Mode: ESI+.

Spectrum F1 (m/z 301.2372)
189.1119: 1000 = C9H17O4+ (C8H16 lost) / 125.0960: 772 / 97.1012: 548 = C7H13+ / 245.1748: 341 = C13H25O4+ (C4H8 lost) / 107.0856: 234 = C8H11+ (C9H22O4 lost) / 143.1065: 171 = C8H15O2+ (C9H18O2 lost) /
135.0803: 164 / 171.1011: 128 = C9H15O3+ (C8H18O lost) / 83.0856: 127 = C6H11+ / 153.0910: 126 = C9H13O2+ (C8H20O2 lost) / 81.0698: 60 = C6H9+ / 93.0701: 49 = C7H9+ /
298.7841: 40
-> Ion C17H33O4+, likely [M+H]+ of C17H32O4; structure open. Class: Fatty Acyls. (p = 0.99). Observed at 424 s.
Ranked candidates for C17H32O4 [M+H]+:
- Dibutyl nonanedioate, CCCCOC(=O)CCCCCCCC(=O)OCCCC: 0.09
- bis(2-methylpropyl) nonanedioate, CC(C)COC(=O)CCCCCCCC(=O)OCC(C)C: 0.04
- none of these: 0.87

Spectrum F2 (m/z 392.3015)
171.1378: 1000 = C10H19O2+ / 143.1066: 544 = C8H15O2+ / 89.0597: 122 = C4H9O2+ / 85.1013: 33 / 133.0857: 33 / 149.0232: 20 /
237.0610: 17 / 90.0631: 17 / 197.7923: 16 / 104.1154: 15 / 319.9629: 14
-> Ion C20H42NO6+, likely [M+NH4]+ of C20H38O6; structure open. Class: Fatty Acyls. (p = 0.95). Observed at 409 s.
Ranked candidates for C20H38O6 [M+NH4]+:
- 2-[2-(2-hexanoyloxyethoxy)ethoxy]ethyl octanoate, CCCCCCCC(=O)OCCOCCOCCOC(=O)CCCCC: 0.27
- 2-[2-(2-hexanoyloxyethoxy)ethoxy]ethyl 2-ethylhexanoate, CCCCCC(=O)OCCOCCOCCOC(=O)C(CC)CCCC: 0.14
- CCCCC(CC)C(=O)OCCOCCOCCOC(=O)C(CC)CC (in silico): 0.03
- none of these: 0.56

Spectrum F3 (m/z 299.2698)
99.0916: 1000 = C5H11N2+ / 100.0756: 800 = C5H10NO+ (C12H25NO lost) / 240.2319: 660 = C15H30NO+ (C2H5NO lost) / 271.2740: 165 = C16H35N2O+ (CO lost) / 117.1021: 165 = C5H13N2O+ (C12H22O lost) / 299.2686: 84 = C17H35N2O2+ (precursor) /
254.2481: 75 = C16H32NO+ (CH3NO lost) / 95.0854: 42 = C7H11+ / 86.0600: 39 / 281.2584: 33 / 109.1010: 30 / 183.1739: 26 /
83.0854: 19 / 81.0701: 18 / 89.1072: 17 / 268.2625: 15 / 85.1011: 13 / 133.1009: 12
-> Ion C17H35N2O2+, likely [M+H]+ of C17H34N2O2; structure open. (p = 0.94). Observed at 325 s.
Ranked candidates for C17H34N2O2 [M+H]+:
- CCCCCCCCCCCC(=O)NCCCN(C)C=O (in silico): 0.08
- CCCCCCCCCCCC(=O)NCCCCNC=O (in silico): 0.03
- none of these: 0.89

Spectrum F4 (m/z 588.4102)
87.0441: 1000 = C4H7O2+ / 89.0597: 876 / 588.4102: 543 = C31H58NO9+ (precursor) / 121.0647: 503 = C8H9O+ / 133.0858: 427 / 359.2053: 364 = C18H31O7+ /
165.0909: 340 = C10H13O2+ / 291.2314: 312 = C19H31O2+ / 247.2056: 279 = C17H27O+ / 485.3487: 255 / 85.1014: 198 = C6H13+ / 147.0803: 149 = C10H11O+ /
209.1171: 104 = C12H17O3+ / 177.1116: 99 / 93.0699: 93 = C7H9+ / 95.0853: 88 = C7H11+ / 149.0960: 85 = C10H13O+ / 131.0703: 73 = C6H11O3+
-> The ion is C31H58NO9+. Class: Phenol ethers. (p = 0.98). Observed at 412 s.

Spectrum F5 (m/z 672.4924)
89.0598: 1000 = C4H9O2+ / 133.0861: 349 = C6H13O3+ / 85.1012: 257 = C6H13+ / 87.0442: 128 = C4H7O2+ / 177.1122: 119 = C8H17O4+ / 97.1009: 100 = C7H13+ /
117.0910: 90 = C6H13O2+ / 227.1269: 72 = C12H19O4+ / 93.0699: 68 = C7H9+ / 83.0856: 62 = C6H11+ / 81.0697: 58 = C6H9+ / 107.0856: 58 = C8H11+ /
111.1161: 57 = C8H15+ / 125.0959: 55 / 121.1004: 53 / 83.0490: 49 = C5H7O+
-> Ion C33H70NO12+, likely [M+NH4]+ of C33H66O12; structure open. (p = 0.94). Observed at 419 s.
Ranked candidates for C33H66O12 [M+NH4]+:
- CCCCCCCCCCCCOCCOCCOCCOCCOCCOCCOCCOCCOCCOCCC(=O)O: 0.15
- CCCCCCCCCCCCOCCOCCOCCOCCOCCOCCOCCOCCOCCOCC(=O)OC: 0.09
- CCCCCCCCCCCOCCOCCOCCOCCOCCOCCOCCOCCOCCOCCC(=O)OC (in silico): 0.07
- none of these: 0.69

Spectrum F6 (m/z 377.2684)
377.2672: 1000 = C23H37O4+ (precursor) / 125.0959: 774 / 107.0854: 533 = C8H11+ / 95.0852: 397 = C7H11+ / 121.1010: 377 / 123.0805: 351 /
127.1115: 347 = C8H15O+ / 93.0697: 336 = C7H9+ / 359.2589: 317 = C23H35O3+ (H2O lost) / 109.1009: 309 = C8H13+ / 189.1267: 292 = C13H17O+ (C10H20O3 lost) / 145.1008: 286 = C11H13+ /
97.0648: 283 = C6H9O+ / 147.1164: 256 = C11H15+ / 163.1113: 255 = C11H15O+ / 109.0645: 249 / 99.0438: 249 / 81.0698: 239 = C6H9+
-> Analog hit: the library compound | CC1CCC2(CO)C(C(=O)O)=CCCC2C1(C)CCC(CO)CCO | [M+H-2H2O]+ | delta +58.0419 | +C3H6O. That gives C23H37O4+. Treat the relationship as a lead only. Observed at 335 s.

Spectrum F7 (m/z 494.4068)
87.0441: 1000 = C4H7O2+ / 472.5415: 55 / 492.2507: 50 / 89.0596: 47 / 215.2570: 46 / 103.0393: 45 = C4H7O3+
-> Ion C26H56NO7+, likely [M+NH4]+ of C26H52O7; structure open. Class: Carboxylic acids and derivatives. (p = 0.94). Observed at 472 s.
Ranked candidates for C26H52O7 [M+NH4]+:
- CCCCCCCCCCCCCCOCCOCCOCCOCCOCCOC(C)=O (in silico): 0.16
- none of these: 0.84

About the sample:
Organism listed for the study: Homo sapiens
MS platform: Q Exactive
Material: surface swab
Setting: house
Extract: ethanol
Data set: Homechem LCMS data
Tags: human habitat, house, surfaces, kitchen, bathroom, living room
Repository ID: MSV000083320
